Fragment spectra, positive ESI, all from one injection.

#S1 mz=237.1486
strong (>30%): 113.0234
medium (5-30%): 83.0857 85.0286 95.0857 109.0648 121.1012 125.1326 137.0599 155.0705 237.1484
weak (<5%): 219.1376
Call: Composition C14H21O3+; not identified further. Estimated probability 1.00. It comes off at 9.4 min.
Assigned peaks: 83.0857: C6H11+; 85.0286: C4H5O2+; 95.0857: C7H11+; 109.0648: C7H9O+; 113.0234: C5H5O3+; 121.1012: C9H13+; 125.1326: C9H17+; 137.0599: C8H9O2+; 155.0705: C8H11O3+ (C6H10 lost); 219.1376: C14H19O2+ (H2O lost); 237.1484: C14H21O3+ (precursor)

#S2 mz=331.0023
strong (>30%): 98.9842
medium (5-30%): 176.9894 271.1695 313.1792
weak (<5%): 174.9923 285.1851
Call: No confident match or formula. It comes off at 9.4 min.

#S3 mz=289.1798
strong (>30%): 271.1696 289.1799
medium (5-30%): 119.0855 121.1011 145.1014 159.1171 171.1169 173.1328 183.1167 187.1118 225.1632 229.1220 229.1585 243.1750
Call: Composition C18H25O3+; not identified further. Estimated probability 1.00. It comes off at 9.4 min.
Assigned peaks: 119.0855: C9H11+; 121.1011: C9H13+; 145.1014: C11H13+; 159.1171: C12H15+; 171.1169: C13H15+; 173.1328: C13H17+; 183.1167: C14H15+; 187.1118: C13H15O+; 225.1632: C17H21+ (CH2O2 + H2O lost); 229.1220: C15H17O2+ (C3H8O lost); 229.1585: C16H21O+ (C2H4O2 lost); 243.1750: C17H23O+ (CH2O2 lost); 271.1696: C18H23O2+ (H2O lost); 289.1799: C18H25O3+ (precursor)

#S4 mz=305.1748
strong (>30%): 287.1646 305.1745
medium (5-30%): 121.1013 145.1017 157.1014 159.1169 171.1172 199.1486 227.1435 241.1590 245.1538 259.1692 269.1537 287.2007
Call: Composition C18H25O4+; not identified further. Estimated probability 1.00. It comes off at 9.4 min.
Assigned peaks: 121.1013: C9H13+; 145.1017: C11H13+; 157.1014: C12H13+; 159.1169: C12H15+; 171.1172: C13H15+; 199.1486: C15H19+; 227.1435: C16H19O+ (C2H6O3 lost); 241.1590: C17H21O+ (CH2O2 + H2O lost); 245.1538: C16H21O2+ (C2H4O2 lost); 259.1692: C17H23O2+ (CH2O2 lost); 269.1537: C18H21O2+ (2 H2O lost); 287.1646: C18H23O3+ (H2O lost); 305.1745: C18H25O4+ (precursor)
Structure candidates for C18H24O4 [M+H]+, most likely first: C=C1CCC(C2CC(=O)OC2=O)C(=O)CCC2C1CC2(C)C, p=32%; something else, p=68%

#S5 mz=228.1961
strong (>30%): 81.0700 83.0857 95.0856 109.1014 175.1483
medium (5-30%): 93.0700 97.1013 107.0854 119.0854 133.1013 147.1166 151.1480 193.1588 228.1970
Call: Composition C13H26NO2+; not identified further. Class: Fatty Acyls. Estimated probability 1.00. It comes off at 9.5 min.
Assigned peaks: 81.0700: C6H9+; 83.0857: C6H11+; 93.0700: C7H9+; 95.0856: C7H11+; 97.1013: C7H13+; 107.0854: C8H11+; 109.1014: C8H13+; 119.0854: C9H11+; 133.1013: C10H13+ (C3H13NO2 lost); 147.1166: C11H15+ (C2H11NO2 lost); 151.1480: C11H19+ (C2H7NO2 lost); 175.1483: C13H19+ (2 H2O + NH3 lost); 193.1588: C13H21O+ (H2O + NH3 lost); 228.1970: C13H26NO2+ (precursor)

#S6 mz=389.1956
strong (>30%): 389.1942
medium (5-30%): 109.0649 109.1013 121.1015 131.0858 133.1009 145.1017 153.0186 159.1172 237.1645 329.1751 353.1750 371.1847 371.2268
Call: Composition C22H29O6+; not identified further. Estimated probability 1.00. It comes off at 9.5 min.
Assigned peaks: 109.0649: C7H9O+; 109.1013: C8H13+; 121.1015: C9H13+; 131.0858: C10H11+; 133.1009: C10H13+; 145.1017: C11H13+; 153.0186: C7H5O4+; 159.1172: C12H15+; 237.1645: C18H21+; 329.1751: C20H25O4+ (C2H4O2 lost); 353.1750: C22H25O4+ (2 H2O lost); 371.1847: C22H27O5+ (H2O lost); 389.1942: C22H29O6+ (precursor)

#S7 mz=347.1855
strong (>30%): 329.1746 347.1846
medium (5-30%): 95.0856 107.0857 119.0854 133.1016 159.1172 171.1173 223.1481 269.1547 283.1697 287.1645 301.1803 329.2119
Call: Composition C20H27O5+; not identified further. Estimated probability 0.99. It comes off at 9.5 min.
Assigned peaks: 95.0856: C7H11+; 107.0857: C8H11+; 119.0854: C9H11+; 133.1016: C10H13+; 159.1172: C12H15+; 171.1173: C13H15+; 223.1481: C17H19+; 269.1547: C18H21O2+ (C2H6O3 lost); 283.1697: C19H23O2+ (CH2O2 + H2O lost); 287.1645: C18H23O3+ (C2H4O2 lost); 301.1803: C19H25O3+ (CH2O2 lost); 329.1746: C20H25O4+ (H2O lost); 347.1846: C20H27O5+ (precursor)

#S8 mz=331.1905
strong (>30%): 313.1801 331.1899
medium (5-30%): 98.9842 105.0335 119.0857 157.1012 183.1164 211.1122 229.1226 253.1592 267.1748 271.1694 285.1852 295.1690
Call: Composition C20H27O4+; not identified further. Estimated probability 1.00. It comes off at 9.5 min.
Assigned peaks: 105.0335: C7H5O+; 119.0857: C9H11+; 157.1012: C12H13+; 183.1164: C14H15+; 211.1122: C15H15O+; 229.1226: C15H17O2+; 253.1592: C18H21O+ (C2H6O3 lost); 267.1748: C19H23O+ (CH2O2 + H2O lost); 271.1694: C18H23O2+ (C2H4O2 lost); 285.1852: C19H25O2+ (CH2O2 lost); 295.1690: C20H23O2+ (2 H2O lost); 313.1801: C20H25O3+ (H2O lost); 331.1899: C20H27O4+ (precursor)

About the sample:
Source given for the study: environmental samples
MS platform: Q Exactive
Study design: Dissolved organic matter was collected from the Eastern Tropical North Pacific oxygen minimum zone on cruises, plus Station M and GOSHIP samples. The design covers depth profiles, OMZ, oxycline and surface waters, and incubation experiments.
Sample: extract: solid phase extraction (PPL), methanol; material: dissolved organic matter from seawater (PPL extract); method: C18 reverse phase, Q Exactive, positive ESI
Study: Lab ETNP 2017 and 2018
